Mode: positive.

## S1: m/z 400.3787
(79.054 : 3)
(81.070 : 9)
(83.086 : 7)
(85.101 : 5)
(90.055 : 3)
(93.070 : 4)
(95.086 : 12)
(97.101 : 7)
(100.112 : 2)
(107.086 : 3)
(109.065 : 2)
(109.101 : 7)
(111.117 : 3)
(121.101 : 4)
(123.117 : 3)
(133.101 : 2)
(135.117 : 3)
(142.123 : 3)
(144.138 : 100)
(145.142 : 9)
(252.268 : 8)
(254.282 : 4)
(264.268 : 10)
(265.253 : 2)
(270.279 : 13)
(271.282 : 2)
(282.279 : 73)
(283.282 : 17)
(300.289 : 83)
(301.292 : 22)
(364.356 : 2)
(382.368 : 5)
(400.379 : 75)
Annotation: Likely formula C24H49NO3 ([M+H]+, ion C24H50NO3+). It comes off at 341 s.
Annotated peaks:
- 81.070 = C6H9+
- 83.086 = C6H11+
- 85.101 = C6H13+
- 95.086 = C7H11+
- 97.101 = C7H13+
- 109.101 = C8H13+
- 121.101 = C9H13+
- 144.138 = C8H18NO+
- 252.268 = C17H34N+
- 270.279 = C17H36NO+
- 282.279 = C18H36NO+
- 300.289 = C18H38NO2+
- 382.368 = C24H48NO2+ loss of H2O
- 400.379 = C24H50NO3+ precursor

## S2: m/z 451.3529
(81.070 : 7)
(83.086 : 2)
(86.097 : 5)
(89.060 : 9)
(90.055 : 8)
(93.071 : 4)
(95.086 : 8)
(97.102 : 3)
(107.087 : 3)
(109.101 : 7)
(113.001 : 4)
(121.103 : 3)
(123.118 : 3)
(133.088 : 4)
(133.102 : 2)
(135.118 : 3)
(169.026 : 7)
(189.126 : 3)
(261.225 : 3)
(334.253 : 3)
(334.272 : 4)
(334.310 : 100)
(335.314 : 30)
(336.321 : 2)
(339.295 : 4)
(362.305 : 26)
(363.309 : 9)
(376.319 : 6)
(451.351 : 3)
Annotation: Likely formula C26H46N2O4 ([M+H]+, ion C26H47N2O4+). Likely class: Carboxylic acids and derivatives. It comes off at 337 s.
Annotated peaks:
- 81.070 = C6H9+
- 86.097 = C5H12N+
- 90.055 = C3H8NO2+
- 95.086 = C7H11+
- 109.101 = C8H13+
- 334.272 = C21H36NO2+
- 334.310 = C22H40NO+
- 362.305 = C23H40NO2+ loss of C3H7NO2
- 376.319 = C24H42NO2+ loss of C2H5NO2
- 451.351 = C26H47N2O4+ precursor

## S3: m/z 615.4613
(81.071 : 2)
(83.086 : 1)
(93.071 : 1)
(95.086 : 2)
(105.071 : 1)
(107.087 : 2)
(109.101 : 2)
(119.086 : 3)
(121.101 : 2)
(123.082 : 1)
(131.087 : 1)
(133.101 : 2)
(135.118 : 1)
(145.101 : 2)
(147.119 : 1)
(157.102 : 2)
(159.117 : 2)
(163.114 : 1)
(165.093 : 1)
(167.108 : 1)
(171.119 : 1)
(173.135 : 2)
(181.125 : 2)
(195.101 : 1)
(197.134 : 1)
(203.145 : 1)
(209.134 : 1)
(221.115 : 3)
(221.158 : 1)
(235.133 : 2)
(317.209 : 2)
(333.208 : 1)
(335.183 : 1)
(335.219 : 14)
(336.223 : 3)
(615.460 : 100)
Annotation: Likely formula C36H64O6 ([M+Na]+, ion C36H64NaO6+). Another ion of the same compound would help confirm this. It comes off at 357 s.
Annotated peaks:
- 81.071 = C6H9+
- 83.086 = C6H11+
- 93.071 = C7H9+
- 95.086 = C7H11+
- 105.071 = C8H9+
- 107.087 = C8H11+
- 109.101 = C8H13+
- 119.086 = C9H11+
- 121.101 = C9H13+
- 133.101 = C10H13+
- 145.101 = C11H13+
- 157.102 = C12H13+
- 159.117 = C12H15+
- 167.108 = C10H15O2+
- 195.101 = C11H15O3+
- 209.134 = C16H17+
- 221.115 = C11H18NaO3+
- 235.133 = C14H19O3+
- 333.208 = C20H29O4+
- 335.183 = C17H28NaO5+
- 335.219 = C18H32NaO4+
- 615.460 = C36H64NaO6+ precursor

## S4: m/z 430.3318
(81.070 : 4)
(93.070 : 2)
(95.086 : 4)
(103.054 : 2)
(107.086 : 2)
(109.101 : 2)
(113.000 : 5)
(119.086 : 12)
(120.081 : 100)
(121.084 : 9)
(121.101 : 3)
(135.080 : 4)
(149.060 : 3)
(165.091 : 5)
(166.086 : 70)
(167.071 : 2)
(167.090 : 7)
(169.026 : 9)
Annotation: Likely formula C27H43NO3 ([M+H]+, ion C27H44NO3+). Likely class: Carboxylic acids and derivatives. It comes off at 346 s.
Annotated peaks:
- 119.086 = C9H11+
- 120.081 = C8H10N+
- 165.091 = C10H13O2+
- 166.086 = C9H12NO2+

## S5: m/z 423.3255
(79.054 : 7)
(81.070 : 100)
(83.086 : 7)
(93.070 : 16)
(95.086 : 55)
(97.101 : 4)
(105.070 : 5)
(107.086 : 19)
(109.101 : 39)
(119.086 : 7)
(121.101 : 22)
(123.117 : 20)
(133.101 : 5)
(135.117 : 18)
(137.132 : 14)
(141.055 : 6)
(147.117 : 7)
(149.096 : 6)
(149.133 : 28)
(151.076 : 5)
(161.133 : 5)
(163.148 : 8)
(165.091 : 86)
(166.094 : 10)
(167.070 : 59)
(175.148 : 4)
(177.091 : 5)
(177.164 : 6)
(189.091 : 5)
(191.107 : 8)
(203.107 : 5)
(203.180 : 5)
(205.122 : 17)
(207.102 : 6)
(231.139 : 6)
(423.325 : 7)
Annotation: Ion formula C29H43O2+; adduct and structure open. Likely class: Prenol lipids. It comes off at 357 s.
Annotated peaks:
- 79.054 = C6H7+
- 81.070 = C6H9+
- 83.086 = C6H11+
- 93.070 = C7H9+
- 95.086 = C7H11+
- 97.101 = C7H13+
- 105.070 = C8H9+
- 107.086 = C8H11+
- 109.101 = C8H13+
- 119.086 = C9H11+
- 121.101 = C9H13+
- 123.117 = C9H15+
- 133.101 = C10H13+
- 135.117 = C10H15+
- 137.132 = C10H17+
- 147.117 = C11H15+
- 149.096 = C10H13O+
- 149.133 = C11H17+
- 151.076 = C9H11O2+
- 161.133 = C12H17+
- 163.148 = C12H19+
- 165.091 = C10H13O2+
- 175.148 = C13H19+
- 177.091 = C11H13O2+
- 177.164 = C13H21+
- 189.091 = C12H13O2+
- 191.107 = C12H15O2+
- 203.107 = C13H15O2+
- 203.180 = C15H23+
- 205.122 = C13H17O2+
- 231.139 = C15H19O2+
- 423.325 = C29H43O2+ precursor
Candidates, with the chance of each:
- Vatiquinone, CC(C)=CCCC(C)=CCCC(C)=CCCC(C)(O)CCC1=C(C)C(=O)C(C)=C(C)C1=O as [M+H-H2O]+ 0.30
- CC(C)=CCCC(C)=CC=CC(C)=CCCC1(C)CCc2c(C)c(O)c(C)c(C)c2O1 as [M+H]+ 0.10
- not listed 0.60

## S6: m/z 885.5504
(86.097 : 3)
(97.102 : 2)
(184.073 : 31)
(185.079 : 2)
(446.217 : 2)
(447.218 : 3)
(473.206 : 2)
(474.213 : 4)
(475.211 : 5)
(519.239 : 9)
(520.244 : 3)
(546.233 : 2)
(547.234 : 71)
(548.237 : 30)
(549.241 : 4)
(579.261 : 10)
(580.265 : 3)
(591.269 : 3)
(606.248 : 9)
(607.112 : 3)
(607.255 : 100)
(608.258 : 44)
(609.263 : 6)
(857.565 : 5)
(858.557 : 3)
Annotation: No confident match or formula. It comes off at 341 s.

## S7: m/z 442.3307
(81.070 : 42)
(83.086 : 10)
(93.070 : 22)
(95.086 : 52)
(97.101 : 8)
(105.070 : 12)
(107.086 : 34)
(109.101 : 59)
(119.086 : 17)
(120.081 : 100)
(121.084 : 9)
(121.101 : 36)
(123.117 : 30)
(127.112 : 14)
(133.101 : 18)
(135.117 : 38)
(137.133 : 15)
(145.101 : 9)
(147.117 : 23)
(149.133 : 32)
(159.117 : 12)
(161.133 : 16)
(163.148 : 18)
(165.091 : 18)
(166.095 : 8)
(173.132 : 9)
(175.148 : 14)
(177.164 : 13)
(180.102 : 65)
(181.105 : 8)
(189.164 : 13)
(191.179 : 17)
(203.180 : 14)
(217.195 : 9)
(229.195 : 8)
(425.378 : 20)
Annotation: Likely formula C28H43NO3 ([M+H]+, ion C28H44NO3+). Likely class: Carboxylic acids and derivatives. It comes off at 347 s.
Annotated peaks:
- 81.070 = C6H9+
- 83.086 = C6H11+
- 93.070 = C7H9+
- 95.086 = C7H11+
- 97.101 = C7H13+
- 105.070 = C8H9+
- 107.086 = C8H11+
- 109.101 = C8H13+
- 119.086 = C9H11+
- 120.081 = C8H10N+
- 121.101 = C9H13+
- 123.117 = C9H15+
- 127.112 = C8H15O+
- 133.101 = C10H13+
- 135.117 = C10H15+
- 137.133 = C10H17+
- 145.101 = C11H13+
- 147.117 = C11H15+
- 149.133 = C11H17+
- 159.117 = C12H15+
- 161.133 = C12H17+
- 163.148 = C12H19+
- 165.091 = C10H13O2+
- 173.132 = C13H17+
- 175.148 = C13H19+
- 177.164 = C13H21+
- 180.102 = C10H14NO2+
- 189.164 = C14H21+
- 191.179 = C14H23+
- 203.180 = C15H23+
- 217.195 = C16H25+
- 229.195 = C17H25+

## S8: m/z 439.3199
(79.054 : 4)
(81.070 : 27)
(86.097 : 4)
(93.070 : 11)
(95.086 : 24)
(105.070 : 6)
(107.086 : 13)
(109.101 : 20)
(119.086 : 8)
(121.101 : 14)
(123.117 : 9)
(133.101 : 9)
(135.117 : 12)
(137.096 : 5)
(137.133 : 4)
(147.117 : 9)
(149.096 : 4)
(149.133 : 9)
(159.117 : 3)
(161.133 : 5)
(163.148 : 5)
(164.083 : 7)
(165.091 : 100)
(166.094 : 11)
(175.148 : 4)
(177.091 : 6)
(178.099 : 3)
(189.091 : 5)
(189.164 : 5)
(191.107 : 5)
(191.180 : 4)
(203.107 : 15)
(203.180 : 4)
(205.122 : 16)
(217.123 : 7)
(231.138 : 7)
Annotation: Ion formula C29H43O3+; adduct and structure open. It comes off at 346 s.
Annotated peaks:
- 79.054 = C6H7+
- 81.070 = C6H9+
- 93.070 = C7H9+
- 95.086 = C7H11+
- 105.070 = C8H9+
- 107.086 = C8H11+
- 109.101 = C8H13+
- 119.086 = C9H11+
- 121.101 = C9H13+
- 123.117 = C9H15+
- 133.101 = C10H13+
- 135.117 = C10H15+
- 137.096 = C9H13O+
- 147.117 = C11H15+
- 149.133 = C11H17+
- 161.133 = C12H17+
- 163.148 = C12H19+
- 165.091 = C10H13O2+
- 175.148 = C13H19+
- 177.091 = C11H13O2+
- 189.091 = C12H13O2+
- 189.164 = C14H21+
- 191.107 = C12H15O2+
- 203.107 = C13H15O2+
- 205.122 = C13H17O2+
- 217.123 = C14H17O2+
- 231.138 = C15H19O2+
Candidates, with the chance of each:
- CC(=CCCC(C)=CCCC1(C)CCc2c(C)c(O)c(C)c(C)c2O1)CCC=C(CO)CO as [M+H-H2O]+ 0.15
- CC(=CCCC(C)=CCCC1(C)CCc2c(C)c(O)c(C)c(C)c2O1)CCC=C1COC1 as [M+H]+ 0.04
- CC(=CCCC(C)=CCCC(C)(O)CCc1c(C)c(O)c(C)c(C)c1O)CCC=C1COC1 as [M+H-H2O]+ 0.04
- not listed 0.77

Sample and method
Organism or sample type: Zea mays
Mass spectrometer: Q-Exactive
Preparation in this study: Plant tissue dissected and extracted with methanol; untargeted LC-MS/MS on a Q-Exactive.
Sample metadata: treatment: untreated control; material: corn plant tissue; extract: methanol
Data set: Corn-Bacillus Interaction V
